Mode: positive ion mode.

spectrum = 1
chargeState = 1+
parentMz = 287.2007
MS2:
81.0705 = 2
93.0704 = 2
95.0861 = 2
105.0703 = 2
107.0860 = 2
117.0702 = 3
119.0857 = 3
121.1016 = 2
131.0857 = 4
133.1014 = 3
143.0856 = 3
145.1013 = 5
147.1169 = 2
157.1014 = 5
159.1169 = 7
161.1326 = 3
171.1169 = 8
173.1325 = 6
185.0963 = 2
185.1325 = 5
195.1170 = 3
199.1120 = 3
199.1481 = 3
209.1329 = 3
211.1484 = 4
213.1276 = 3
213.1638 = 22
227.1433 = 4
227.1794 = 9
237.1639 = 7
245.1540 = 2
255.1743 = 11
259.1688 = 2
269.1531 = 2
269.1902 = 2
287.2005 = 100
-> Composition C19H27O2+; not identified further. RT 748 s.

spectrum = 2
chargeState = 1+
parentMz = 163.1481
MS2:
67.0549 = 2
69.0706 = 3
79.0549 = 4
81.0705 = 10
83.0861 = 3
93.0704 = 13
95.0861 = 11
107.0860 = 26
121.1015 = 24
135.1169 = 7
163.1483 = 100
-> Composition C12H19+; not identified further. RT 750 s.

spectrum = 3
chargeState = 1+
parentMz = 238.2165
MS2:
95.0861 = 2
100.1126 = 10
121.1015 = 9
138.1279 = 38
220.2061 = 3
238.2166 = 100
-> Composition C15H28NO+; not identified further. RT 751 s.

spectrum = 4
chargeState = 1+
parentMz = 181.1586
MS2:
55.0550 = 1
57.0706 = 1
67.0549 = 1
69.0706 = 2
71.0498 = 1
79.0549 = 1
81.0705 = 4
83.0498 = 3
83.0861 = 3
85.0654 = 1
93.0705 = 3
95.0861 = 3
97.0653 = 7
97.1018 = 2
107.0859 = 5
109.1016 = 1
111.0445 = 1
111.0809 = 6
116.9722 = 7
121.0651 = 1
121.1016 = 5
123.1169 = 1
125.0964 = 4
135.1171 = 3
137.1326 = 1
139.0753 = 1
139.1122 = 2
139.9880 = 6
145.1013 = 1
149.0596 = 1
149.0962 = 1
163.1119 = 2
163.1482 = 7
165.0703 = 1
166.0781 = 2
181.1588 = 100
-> Composition C12H21O+; not identified further. RT 751 s.

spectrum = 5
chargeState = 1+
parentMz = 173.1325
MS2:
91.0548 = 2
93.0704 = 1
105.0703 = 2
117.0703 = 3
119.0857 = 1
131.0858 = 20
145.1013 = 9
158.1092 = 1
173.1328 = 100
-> Composition C13H17+; not identified further. RT 751 s.

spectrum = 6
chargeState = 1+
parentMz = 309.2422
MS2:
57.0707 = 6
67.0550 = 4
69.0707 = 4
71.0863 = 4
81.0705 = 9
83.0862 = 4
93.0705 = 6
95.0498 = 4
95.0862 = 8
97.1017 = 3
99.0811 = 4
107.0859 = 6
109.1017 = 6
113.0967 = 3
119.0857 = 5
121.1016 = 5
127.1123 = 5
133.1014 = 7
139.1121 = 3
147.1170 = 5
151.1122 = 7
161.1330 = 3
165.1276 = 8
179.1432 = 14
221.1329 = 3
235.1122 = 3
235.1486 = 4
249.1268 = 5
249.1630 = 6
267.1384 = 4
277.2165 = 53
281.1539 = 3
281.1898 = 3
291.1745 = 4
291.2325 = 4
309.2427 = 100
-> Composition C19H33O3+; not identified further. Likely class: Fatty Acyls. RT 752 s.

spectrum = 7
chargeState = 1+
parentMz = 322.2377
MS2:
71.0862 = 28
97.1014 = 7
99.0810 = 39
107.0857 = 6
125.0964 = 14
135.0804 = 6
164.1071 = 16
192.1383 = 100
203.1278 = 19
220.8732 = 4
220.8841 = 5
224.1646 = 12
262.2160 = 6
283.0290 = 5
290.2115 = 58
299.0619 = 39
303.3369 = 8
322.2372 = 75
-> Ion C19H32NO3+, likely [M+H]+ of C19H31NO3; structure open. Likely class: Organooxygen compounds. RT 752 s.

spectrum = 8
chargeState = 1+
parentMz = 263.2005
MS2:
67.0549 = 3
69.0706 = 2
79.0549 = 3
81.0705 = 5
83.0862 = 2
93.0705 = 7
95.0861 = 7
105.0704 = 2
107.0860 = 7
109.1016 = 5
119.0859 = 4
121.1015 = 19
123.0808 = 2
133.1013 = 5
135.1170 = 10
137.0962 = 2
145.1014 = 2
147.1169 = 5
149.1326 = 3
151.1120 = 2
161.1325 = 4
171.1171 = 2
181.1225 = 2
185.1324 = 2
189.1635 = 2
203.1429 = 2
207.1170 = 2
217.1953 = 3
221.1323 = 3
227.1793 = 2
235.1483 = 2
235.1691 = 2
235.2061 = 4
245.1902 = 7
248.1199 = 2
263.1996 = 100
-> No confident match or formula. RT 752 s.

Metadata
Listed for the study as a whole: Synechococcus, environmental samples
Instrument: Orbitrap QExactive HF
Preparation in this study: Solid-phase extracted DOM and algal extracts, reversed-phase LC, Orbitrap Q Exactive HF, positive mode MS2.
Study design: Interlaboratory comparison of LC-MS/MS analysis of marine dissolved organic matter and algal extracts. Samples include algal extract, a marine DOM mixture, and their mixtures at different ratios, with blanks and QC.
Sample: material: mixture of algal extract and marine DOM
Title: DOM Interlab-LCMS 2021 - lab15
Repository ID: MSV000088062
